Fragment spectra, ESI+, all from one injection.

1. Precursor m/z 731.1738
378.0877:19 377.0844:100 163.0385:10[C9H7O3+]
Which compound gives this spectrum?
Ion formula C32H36NaO18+; adduct and structure open. Likely class: Organooxygen compounds. It comes off at 1.5 min.

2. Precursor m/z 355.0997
164.0421:8 163.0385:100[C9H7O3+] 145.0280:9[C9H5O2+] 135.0436:16[C8H7O2+] 117.0328:13[C8H5O+]
What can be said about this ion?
C16H18O9, seen as [M+H]+. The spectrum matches Chlorogenic Acid, O=C(C=Cc1ccc(O)c(O)c1)OC1CC(O)(C(=O)O)CC(O)C1O (MSI level 2). Alternative with the same formula: Cryptochlorogenic acid (O=C(C=Cc1ccc(O)c(O)c1)OC1C(O)CC(O)(C(=O)O)CC1O). Compound class: Organooxygen compounds. It comes off at 1.6 min.

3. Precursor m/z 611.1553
611.1603:79[precursor] 594.1534:29 593.1496:100[C27H29O15+] 575.1392:50 557.1293:29 545.1288:25[C26H25O13+] 515.1183:25[C25H23O12+] 491.1186:35[C23H23O12+] 473.1077:89[C23H21O11+] 407.0766:29 395.0763:35 367.0811:27[C20H15O7+] 365.0657:44 353.0658:57[C19H13O7+] 341.0656:82[C18H13O7+] 337.0707:30[C19H13O6+] 323.0547:40[C18H11O6+] 311.0548:74
Which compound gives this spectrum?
Level 3: C27H30O16 | [M+H]+ | Luteolin 6-C-glucoside 8-C-arabinoside or isomer | O=c1cc(-c2ccc(O)c(O)c2)oc2c(C3OC(CO)C(O)C(O)C3O)c(O)c(C3OC(CO)C(O)C(O)C3O)c(O)c12. It comes off at 1.8 min.

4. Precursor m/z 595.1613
595.1652:77[precursor] 577.1552:67[C27H29O14+] 559.1443:31[C27H27O13+] 529.1341:29[C26H25O12+] 511.1234:24[C26H23O11+] 499.1230:29[C25H23O11+] 475.1231:28[C23H23O11+] 457.1128:87[C23H21O10+] 409.0914:31 391.0810:26 379.0814:39 351.0863:31[C20H15O6+] 349.0706:34 337.0706:56[C19H13O6+] 325.0706:100[C18H13O6+] 321.0753:33[C19H13O5+] 307.0600:40[C18H11O5+] 295.0599:70[C17H11O5+]
Identity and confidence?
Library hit: Vicenin 2; C27H30O15; [M+H]+; O=c1cc(-c2ccc(O)cc2)oc2c(C3OC(CO)C(O)C(O)C3O)c(O)c(C3OC(CO)C(O)C(O)C3O)c(O)c12. Ambiguous: 5,7-dihydroxy-3-(4-hydroxyphenyl)-6,8-bis[3,4,5-trihydroxy-6-(hydroxymethyl)oxan-2-yl]chromen-4-one (O=c1c(-c2ccc(O)cc2)coc2c(C3OC(CO)C(O)C(O)C3O)c(O)c(C3OC(CO)C(O)C(O)C3O)c(O)c12) fits too. (Flavonoids). It comes off at 1.9 min.

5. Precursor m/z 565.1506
565.1550:78[precursor] 548.1479:26 547.1443:100[C26H27O13+] 529.1339:61[C26H25O12+] 511.1237:43[C26H23O11+] 499.1234:53[C25H23O11+] 469.1127:66[C24H21O10+] 457.1126:33[C23H21O10+] 427.1020:43[C22H19O9+] 409.0919:35 379.0812:59 351.0861:32[C20H15O6+] 349.0707:47 337.0707:50[C19H13O6+] 325.0707:70[C18H13O6+] 321.0757:47[C19H13O5+] 307.0602:47[C18H11O5+] 295.0601:68[C17H11O5+]
What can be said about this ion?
Schaftoside, O=c1cc(-c2ccc(O)cc2)oc2c(C3OCC(O)C(O)C3O)c(O)c(C3OC(CO)C(O)C(O)C3O)c(O)c12 or a close isomer (C26H28O14, [M+H]+). It comes off at 2.1 min.
Ranked candidates for C26H28O14 [M+H]+: Schaftoside, O=c1cc(-c2ccc(O)cc2)oc2c(C3OCC(O)C(O)C3O)c(O)c(C3OC(CO)C(O)C(O)C3O)c(O)c12 8% | Isoschaftoside, O=c1cc(-c2ccc(O)cc2)oc2c(C3OC(CO)C(O)C(O)C3O)c(O)c(C3OCC(O)C(O)C3O)c(O)c12 4% | Apigenin 6-C-glucoside 8-C-arabinoside, O=c1cc(-c2ccc(O)cc2)oc2c(C3OC(CO)C(O)C3O)c(O)c(C3OC(CO)C(O)C(O)C3O)c(O)c12 4% | not listed 84%

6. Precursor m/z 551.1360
551.1396:82[precursor] 533.1277:81[C25H25O13+] 516.1213:30 515.1180:100[C25H23O12+] 497.1080:50[C25H21O11+] 485.1057:52[C24H21O11+] 425.0851:23[C22H17O9+] 407.0764:28[C22H15O8+] 395.0757:23 379.0805:30 365.0654:27 353.0649:25[C19H13O7+] 351.0856:26[C20H15O6+] 341.0659:42[C18H13O7+] 337.0709:36[C19H13O6+] 323.0549:31[C18H11O6+] 311.0551:32[C17H11O6+] 151.0387:30[C8H7O3+]
Best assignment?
Likely formula C25H26O14 ([M+H]+, ion C25H27O14+). It comes off at 2.3 min.
Ranked candidates for C25H26O14 [M+H]+: 6,8-Di-C-arabionopyranosylluteolin, O=c1cc(-c2ccc(O)c(O)c2)oc2c(C3OCC(O)C(O)C3O)c(O)c(C3OCC(O)C(O)C3O)c(O)c12 25% | not listed 75%

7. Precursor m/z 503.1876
323.1275:15[C20H19O4+] 312.1316:9 311.1281:42[C19H19O4+] 291.1025:6 280.1070:4 279.1012:11[C18H15O3+] 251.1076:6 231.0789:3[C17H11O+] 219.0807:5[C16H11O+] 191.0859:4[C15H11+] 187.0751:8[C12H11O2+] 175.0753:25[C11H11O2+] 161.0597:13[C10H9O2+] 138.0627:10 137.0595:100[C8H9O2+] 131.0494:4 122.0355:4 105.0698:4[C8H9+]
Which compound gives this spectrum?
[M+H-H2O]+, C26H32O11, COc1cc(C2Oc3c(OC)cc(C=CCO)cc3C2CO)ccc1OC1OC(CO)C(O)C(O)C1O, Dehydrodiconiferyl alcohol 4-O-beta-D-glucopyranoside [level 2] Regioisomers cannot be ruled out by MS2. (Phenylpropanoids and polyketides / 2-arylbenzofuran flavonoids). It comes off at 2.5 min.

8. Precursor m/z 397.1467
395.2043:54 271.0825:4 253.0719:5 217.0856:8[C13H13O3+] 203.0514:5 199.0756:7[C13H11O2+] 187.0598:17[C8H11O5+] 171.0788:5 145.0494:22[C6H9O4+] 141.9585:4 133.0648:9[C9H9O+] 128.0417:8 127.0386:100[C6H7O3+] 121.0634:5 109.0280:19[C6H5O2+] 105.0700:5[C8H9+] 103.0381:46[C4H7O3+] 99.0430:18[C5H7O2+]
What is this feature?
Ion formula C19H25O9+; adduct and structure open. Likely class: Saccharolipids. It comes off at 2.6 min.
Ranked candidates: CC(O)(CC(=O)O)CC(=O)OCC1OC(OCc2ccccc2)C(O)C(O)C1O as [M+H-H2O]+ 20% | CC(O)(CC(=O)O)CC(=O)OCC1OC(OCc2ccccc2)C=C(O)C1O as [M+H]+ (in silico) 3% | not listed 77%

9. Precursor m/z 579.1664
579.1714:88[precursor] 562.1652:30 561.1604:100[C27H29O13+] 543.1512:31 513.1393:37[C26H25O11+] 483.1287:68[C25H23O10+] 471.1282:32[C24H23O10+] 411.1071:26[C22H19O8+] 393.0980:39 375.0867:27 365.1017:28[C21H17O6+] 363.0867:43 351.0860:45[C20H15O6+] 339.0865:58[C19H15O6+] 335.0922:49 321.0753:40[C19H13O5+] 309.0755:55[C18H13O5+] 163.0385:26[C9H7O3+]
What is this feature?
Likely formula C27H30O14 ([M+H]+, ion C27H31O14+). Likely class: Flavonoids. It comes off at 2.7 min.
Ranked candidates for C27H30O14 [M+H]+: COc1ccc(-c2cc(=O)c3c(O)c(C4OC(CO)C(O)C(O)C4O)c(O)c(C4OCC(O)C(O)C4O)c3o2)cc1 (in silico) 10% | not listed 90%

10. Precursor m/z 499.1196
499.1250:12[precursor] 345.0796:4 319.0821:15 164.0418:10 163.0389:100[C9H7O3+] 145.0279:9[C9H5O2+] 137.0596:3 135.0439:11[C8H7O2+] 117.0331:8[C8H5O+]
What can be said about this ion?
C25H24O12, seen as [M+H-H2O]+. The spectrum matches Isochlorogenic acid A, O=C(C=Cc1ccc(O)c(O)c1)OC1CC(O)(C(=O)O)CC(OC(=O)C=Cc2ccc(O)c(O)c2)C1O (MSI level 2). Could also be Cynarin (O=C(C=Cc1ccc(O)c(O)c1)OC1CC(OC(=O)C=Cc2ccc(O)c(O)c2)(C(=O)O)CC(O)C1O). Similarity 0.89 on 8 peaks. It comes off at 2.8 min.

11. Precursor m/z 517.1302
499.1241:4[C25H23O11+] 164.0420:10 163.0388:100[C9H7O3+] 145.0284:13[C9H5O2+] 135.0435:12[C8H7O2+] 117.0330:8[C8H5O+]
Annotation?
Putatively Isochlorogenic acid A (C25H24O12, [M+H]+): O=C(C=Cc1ccc(O)c(O)c1)OC1CC(O)(C(=O)O)CC(OC(=O)C=Cc2ccc(O)c(O)c2)C1O Alternative with the same formula: 3,4-di-O-caffeoylquinic acid (O=C(C=Cc1ccc(O)c(O)c1)OC1CC(O)(C(=O)O)CC(O)C1OC(=O)C=Cc1ccc(O)c(O)c1). Compound class: Organic oxygen compounds > Organooxygen compounds. It comes off at 2.8 min.

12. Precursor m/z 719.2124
719.2182:100[precursor] 557.1655:7[C28H29O12+] 515.1547:10[C26H27O11+] 382.1378:6 381.1331:28[C22H21O6+] 273.1102:6 272.1061:13 245.0820:6 205.0707:10[C8H13O6+] 187.0595:18[C8H11O5+] 177.0553:8 169.0497:6[C8H9O4+] 151.0387:8[C8H7O3+] 145.0491:7[C6H9O4+] 137.0590:29[C8H9O2+] 127.0384:32[C6H7O3+] 109.0277:52[C6H5O2+] 97.0276:18[C5H5O2+]
Annotation?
Ion formula C34H39O17+; adduct and structure open. It comes off at 3.1 min.

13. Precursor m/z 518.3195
518.3240:100[precursor] 501.3202:2 500.3142:8[C26H47NO6P+] 323.1607:5[C14H28O6P+] 185.0764:5 184.0731:76[C5H15NO4P+] 166.0618:5[C5H13NO3P+] 124.9993:24[C2H6O4P+] 104.1061:69[C5H14NO+]
What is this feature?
Lipid: LPC 18:3 (C26H48NO7P, [M+H]+). It comes off at 6.1 min.

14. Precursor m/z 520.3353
520.3397:100[precursor] 503.3324:3 502.3294:9[C26H49NO6P+] 335.2567:2 185.0762:4 184.0732:69[C5H15NO4P+] 166.0625:3[C5H13NO3P+] 124.9992:23[C2H6O4P+] 105.1093:2 104.1063:53[C5H14NO+] 95.0846:2
Which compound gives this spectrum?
[M+H]+ of LPC 18:2, C26H50NO7P (rule-based lipid annotation). It comes off at 6.4 min.

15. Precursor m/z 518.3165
518.3221:100[precursor] 460.2517:11 459.2478:53[C21H41NaO7P+] 313.2752:4 252.8748:3 243.9435:3 226.9517:4 184.8887:4 184.0736:20 158.9636:7 146.9809:8[C2H5NaO4P+] 128.9543:3 124.9991:9 107.9658:3 105.1083:6 104.1064:92[C5H14NO+]
What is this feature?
[M+Na]+ of C24H50NO7P. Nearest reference: LPC 16:0; the fit is partial. Branching and the place of the chain on the backbone are not determined. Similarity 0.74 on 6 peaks. It comes off at 6.8 min.

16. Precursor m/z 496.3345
496.3394:100[precursor] 494.3184:3 493.3128:7 479.3321:3 478.3289:11[C24H49NO6P+] 226.9520:12 185.0766:4 184.0729:83[C5H15NO4P+] 166.0624:3 124.9991:28[C2H6O4P+] 105.1093:3 104.1062:68[C5H14NO+] 98.9832:4[H4O4P+]
What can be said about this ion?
[M+H]+ of LPC 16:0, C24H50NO7P (rule-based lipid annotation). It comes off at 6.8 min.

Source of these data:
Organism: Doronicum excebrum
Acquired on: maXis
Preparation in this study: Freeze-dried plant material extracted with methanol three times; analysed on a maXis qTOF mass spectrometer.
Extract: methanol
Material: aerial parts
Method: maXis qTOF
Study: Doronicum excebrum aerial and root extracts
